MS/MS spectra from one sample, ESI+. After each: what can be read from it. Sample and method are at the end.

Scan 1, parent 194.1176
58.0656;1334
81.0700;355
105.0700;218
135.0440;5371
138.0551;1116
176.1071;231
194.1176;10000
The ion is C11H16NO2+. Elutes at 4.5 min.
Peak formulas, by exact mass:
  m/z 58.0656 C3H8N+ loss of C8H8O2
  m/z 81.0700 C6H9+ loss of C5H7NO2
  m/z 105.0700 C8H9+ loss of C3H7NO2
  m/z 135.0440 C8H7O2+ loss of C3H9N
  m/z 138.0551 C7H8NO2+ loss of C4H8
  m/z 176.1071 C11H14NO+ loss of H2O
  m/z 194.1176 C11H16NO2+ precursor
Possible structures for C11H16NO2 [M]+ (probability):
  (4-carboxyphenyl)methyl-trimethylazanium, C[N+](C)(C)Cc1ccc(C(=O)O)cc1, p=0.30
  not listed, p=0.70

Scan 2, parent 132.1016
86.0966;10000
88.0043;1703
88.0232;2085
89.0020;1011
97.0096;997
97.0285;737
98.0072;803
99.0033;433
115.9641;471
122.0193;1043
Ion C6H14NO2+, likely [M+H]+ of C6H13NO2; structure open. Class: Carboxylic acids and derivatives. Elutes at 4.7 min.
Peak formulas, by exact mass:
  m/z 86.0966 C5H12N+ loss of CH2O2
Possible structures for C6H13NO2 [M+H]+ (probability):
  Leucine, CC(C)CC(N)C(=O)O, p=0.49
  Isoleucine, CCC(C)C(N)C(=O)O, p=0.08
  Norleucine, CCCCC(N)C(=O)O, p=0.03
  not listed, p=0.40

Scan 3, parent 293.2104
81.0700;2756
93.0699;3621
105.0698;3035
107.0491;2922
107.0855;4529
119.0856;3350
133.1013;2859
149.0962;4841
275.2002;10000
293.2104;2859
The ion is C18H29O3+. Class: Fatty Acyls. Elutes at 5.2 min.
Peak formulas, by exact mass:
  m/z 81.0700 C6H9+
  m/z 93.0699 C7H9+
  m/z 105.0698 C8H9+ loss of C10H20O3
  m/z 107.0491 C7H7O+ loss of C11H22O2
  m/z 107.0855 C8H11+ loss of C10H18O3
  m/z 119.0856 C9H11+ loss of C9H18O3
  m/z 133.1013 C10H13+ loss of C8H16O3
  m/z 149.0962 C10H13O+ loss of C8H16O2
  m/z 275.2002 C18H27O2+ loss of H2O
  m/z 293.2104 C18H29O3+ precursor

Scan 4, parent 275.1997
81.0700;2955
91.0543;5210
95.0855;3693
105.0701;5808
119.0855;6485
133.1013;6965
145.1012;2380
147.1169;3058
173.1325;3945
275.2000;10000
The ion is C18H27O2+. Class: Fatty Acyls. Elutes at 5.7 min.
Peak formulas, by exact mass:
  m/z 81.0700 C6H9+ loss of C12H18O2
  m/z 91.0543 C7H7+ loss of C11H20O2
  m/z 95.0855 C7H11+ loss of C11H16O2
  m/z 105.0701 C8H9+ loss of C10H18O2
  m/z 119.0855 C9H11+ loss of C9H16O2
  m/z 133.1013 C10H13+ loss of C8H14O2
  m/z 145.1012 C11H13+ loss of C7H14O2
  m/z 147.1169 C11H15+ loss of C7H12O2
  m/z 173.1325 C13H17+ loss of C5H10O2
  m/z 275.2000 C18H27O2+ precursor

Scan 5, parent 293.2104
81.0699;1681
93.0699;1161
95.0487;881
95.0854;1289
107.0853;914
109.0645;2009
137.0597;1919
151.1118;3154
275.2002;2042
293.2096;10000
The ion is C18H29O3+. Elutes at 5.8 min.
Peak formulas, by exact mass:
  m/z 81.0699 C6H9+
  m/z 93.0699 C7H9+
  m/z 95.0487 C6H7O+ loss of C12H22O2
  m/z 95.0854 C7H11+ loss of C11H18O3
  m/z 107.0853 C8H11+ loss of C10H18O3
  m/z 109.0645 C7H9O+ loss of C11H20O2
  m/z 137.0597 C8H9O2+ loss of C10H20O
  m/z 151.1118 C10H15O+ loss of C8H14O2
  m/z 275.2002 C18H27O2+ loss of H2O
  m/z 293.2096 C18H29O3+ precursor

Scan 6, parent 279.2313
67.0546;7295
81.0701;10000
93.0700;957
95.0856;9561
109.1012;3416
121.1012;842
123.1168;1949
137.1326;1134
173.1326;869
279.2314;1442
The ion is C18H31O2+. Elutes at 6.3 min.
Peak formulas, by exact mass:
  m/z 67.0546 C5H7+
  m/z 81.0701 C6H9+ loss of C12H22O2
  m/z 93.0700 C7H9+ loss of C11H22O2
  m/z 95.0856 C7H11+ loss of C11H20O2
  m/z 109.1012 C8H13+ loss of C10H18O2
  m/z 121.1012 C9H13+ loss of C9H18O2
  m/z 123.1168 C9H15+ loss of C9H16O2
  m/z 137.1326 C10H17+ loss of C8H14O2
  m/z 279.2314 C18H31O2+ precursor

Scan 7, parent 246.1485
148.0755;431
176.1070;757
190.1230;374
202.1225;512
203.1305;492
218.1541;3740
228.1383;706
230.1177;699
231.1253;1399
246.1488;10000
Ion formula probably C15H20NO2+. Elutes at 6.4 min.
Peak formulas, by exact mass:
  m/z 148.0755 C9H10NO+ loss of C6H10O
  m/z 176.1070 C11H14NO+ loss of C4H6O
  m/z 190.1230 C12H16NO+ loss of C3H4O
  m/z 202.1225 C13H16NO+ loss of C2H4O
  m/z 203.1305 C13H17NO+•
  m/z 218.1541 C14H20NO+ loss of CO
  m/z 228.1383 C15H18NO+ loss of H2O
  m/z 230.1177 C14H16NO2+ loss of CH4
  m/z 231.1253 C14H17NO2+•
  m/z 246.1488 C15H20NO2+ precursor

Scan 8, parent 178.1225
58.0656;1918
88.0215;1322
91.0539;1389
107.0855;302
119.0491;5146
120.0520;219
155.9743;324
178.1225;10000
The ion is C11H16NO+. Elutes at 6.5 min.
Peak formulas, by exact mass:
  m/z 58.0656 C3H8N+ loss of C8H8O
  m/z 91.0539 C7H7+ loss of C4H9NO
  m/z 107.0855 C8H11+ loss of C3H5NO
  m/z 119.0491 C8H7O+ loss of C3H9N
  m/z 178.1225 C11H16NO+ precursor
Possible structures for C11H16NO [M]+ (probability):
  (3-formylphenyl)methyl-trimethylazanium, C[N+](C)(C)Cc1cccc(C=O)c1, p=0.34
  (2-formylphenyl)methyl-trimethylazanium, C[N+](C)(C)Cc1ccccc1C=O, p=0.27
  trimethyl(phenacyl)azanium, C[N+](C)(C)CC(=O)c1ccccc1, p=0.16
  (4-formylphenyl)methyl-trimethylazanium, C[N+](C)(C)Cc1ccc(C=O)cc1, p=0.04
  not listed, p=0.19

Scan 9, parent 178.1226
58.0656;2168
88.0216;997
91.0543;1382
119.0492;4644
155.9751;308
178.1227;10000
The ion is C11H16NO+. Elutes at 7.0 min.
Peak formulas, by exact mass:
  m/z 58.0656 C3H8N+ loss of C8H8O
  m/z 91.0543 C7H7+ loss of C4H9NO
  m/z 119.0492 C8H7O+ loss of C3H9N
  m/z 178.1227 C11H16NO+ precursor
Possible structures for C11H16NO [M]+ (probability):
  (3-formylphenyl)methyl-trimethylazanium, C[N+](C)(C)Cc1cccc(C=O)c1, p=0.34
  (2-formylphenyl)methyl-trimethylazanium, C[N+](C)(C)Cc1ccccc1C=O, p=0.27
  trimethyl(phenacyl)azanium, C[N+](C)(C)CC(=O)c1ccccc1, p=0.16
  (4-formylphenyl)methyl-trimethylazanium, C[N+](C)(C)Cc1ccc(C=O)cc1, p=0.04
  not listed, p=0.19

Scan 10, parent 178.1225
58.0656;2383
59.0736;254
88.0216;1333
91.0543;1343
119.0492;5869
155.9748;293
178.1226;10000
The ion is C11H16NO+. Class: Benzene and substituted derivatives. Elutes at 7.5 min.
Peak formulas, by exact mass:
  m/z 58.0656 C3H8N+ loss of C8H8O
  m/z 91.0543 C7H7+ loss of C4H9NO
  m/z 119.0492 C8H7O+ loss of C3H9N
  m/z 178.1226 C11H16NO+ precursor
Possible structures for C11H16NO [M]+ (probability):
  (3-formylphenyl)methyl-trimethylazanium, C[N+](C)(C)Cc1cccc(C=O)c1, p=0.34
  (2-formylphenyl)methyl-trimethylazanium, C[N+](C)(C)Cc1ccccc1C=O, p=0.27
  trimethyl(phenacyl)azanium, C[N+](C)(C)CC(=O)c1ccccc1, p=0.16
  (4-formylphenyl)methyl-trimethylazanium, C[N+](C)(C)Cc1ccc(C=O)cc1, p=0.04
  not listed, p=0.19

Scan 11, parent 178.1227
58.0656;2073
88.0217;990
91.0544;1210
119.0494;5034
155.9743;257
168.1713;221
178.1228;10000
The ion is C11H16NO+. Elutes at 8.0 min.
Peak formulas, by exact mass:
  m/z 58.0656 C3H8N+ loss of C8H8O
  m/z 91.0544 C7H7+ loss of C4H9NO
  m/z 119.0494 C8H7O+ loss of C3H9N
  m/z 178.1228 C11H16NO+ precursor
Possible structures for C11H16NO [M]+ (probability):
  (3-formylphenyl)methyl-trimethylazanium, C[N+](C)(C)Cc1cccc(C=O)c1, p=0.34
  (2-formylphenyl)methyl-trimethylazanium, C[N+](C)(C)Cc1ccccc1C=O, p=0.27
  trimethyl(phenacyl)azanium, C[N+](C)(C)CC(=O)c1ccccc1, p=0.16
  (4-formylphenyl)methyl-trimethylazanium, C[N+](C)(C)Cc1ccc(C=O)cc1, p=0.04
  not listed, p=0.19

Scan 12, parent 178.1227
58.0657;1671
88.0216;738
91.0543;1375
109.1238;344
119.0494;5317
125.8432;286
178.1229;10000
The ion is C11H16NO+. Elutes at 8.5 min.
Peak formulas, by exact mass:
  m/z 58.0657 C3H8N+ loss of C8H8O
  m/z 91.0543 C7H7+ loss of C4H9NO
  m/z 119.0494 C8H7O+ loss of C3H9N
  m/z 178.1229 C11H16NO+ precursor
Possible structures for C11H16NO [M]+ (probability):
  (3-formylphenyl)methyl-trimethylazanium, C[N+](C)(C)Cc1cccc(C=O)c1, p=0.34
  (2-formylphenyl)methyl-trimethylazanium, C[N+](C)(C)Cc1ccccc1C=O, p=0.27
  trimethyl(phenacyl)azanium, C[N+](C)(C)CC(=O)c1ccccc1, p=0.16
  (4-formylphenyl)methyl-trimethylazanium, C[N+](C)(C)Cc1ccc(C=O)cc1, p=0.04
  not listed, p=0.19

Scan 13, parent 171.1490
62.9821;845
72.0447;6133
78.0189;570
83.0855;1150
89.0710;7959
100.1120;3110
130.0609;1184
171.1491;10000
Ion C9H19N2O+, likely [M+H]+ of C9H18N2O; structure open. Elutes at 8.6 min.
Peak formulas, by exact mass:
  m/z 72.0447 C3H6NO+ loss of C6H13N
  m/z 83.0855 C6H11+ loss of C3H8N2O
  m/z 89.0710 C3H9N2O+ loss of C6H10
  m/z 100.1120 C6H14N+ loss of C3H5NO
  m/z 171.1491 C9H19N2O+ precursor

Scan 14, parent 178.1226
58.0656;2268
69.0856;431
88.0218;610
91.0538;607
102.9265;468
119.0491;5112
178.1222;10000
The ion is C11H16NO+. Elutes at 9.0 min.
Peak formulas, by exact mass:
  m/z 58.0656 C3H8N+ loss of C8H8O
  m/z 91.0538 C7H7+ loss of C4H9NO
  m/z 119.0491 C8H7O+ loss of C3H9N
  m/z 178.1222 C11H16NO+ precursor
Possible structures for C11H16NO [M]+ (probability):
  (3-formylphenyl)methyl-trimethylazanium, C[N+](C)(C)Cc1cccc(C=O)c1, p=0.34
  (2-formylphenyl)methyl-trimethylazanium, C[N+](C)(C)Cc1ccccc1C=O, p=0.27
  trimethyl(phenacyl)azanium, C[N+](C)(C)CC(=O)c1ccccc1, p=0.16
  (4-formylphenyl)methyl-trimethylazanium, C[N+](C)(C)Cc1ccc(C=O)cc1, p=0.04
  not listed, p=0.19

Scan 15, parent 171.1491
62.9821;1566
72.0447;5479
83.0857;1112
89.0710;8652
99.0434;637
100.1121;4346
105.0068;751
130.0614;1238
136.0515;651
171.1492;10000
Ion C9H19N2O+, likely [M+H]+ of C9H18N2O; structure open. Elutes at 9.1 min.
Peak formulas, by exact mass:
  m/z 72.0447 C3H6NO+ loss of C6H13N
  m/z 83.0857 C6H11+ loss of C3H8N2O
  m/z 89.0710 C3H9N2O+ loss of C6H10
  m/z 100.1121 C6H14N+ loss of C3H5NO
  m/z 171.1492 C9H19N2O+ precursor

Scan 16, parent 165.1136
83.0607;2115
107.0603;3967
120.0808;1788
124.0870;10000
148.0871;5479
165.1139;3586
The ion is C8H13N4+. Elutes at 9.3 min.
Peak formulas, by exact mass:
  m/z 83.0607 C4H7N2+ loss of C4H6N2
  m/z 107.0603 C6H7N2+ loss of C2H6N2
  m/z 124.0870 C6H10N3+ loss of C2H3N
  m/z 148.0871 C8H10N3+ loss of NH3
  m/z 165.1139 C8H13N4+ precursor
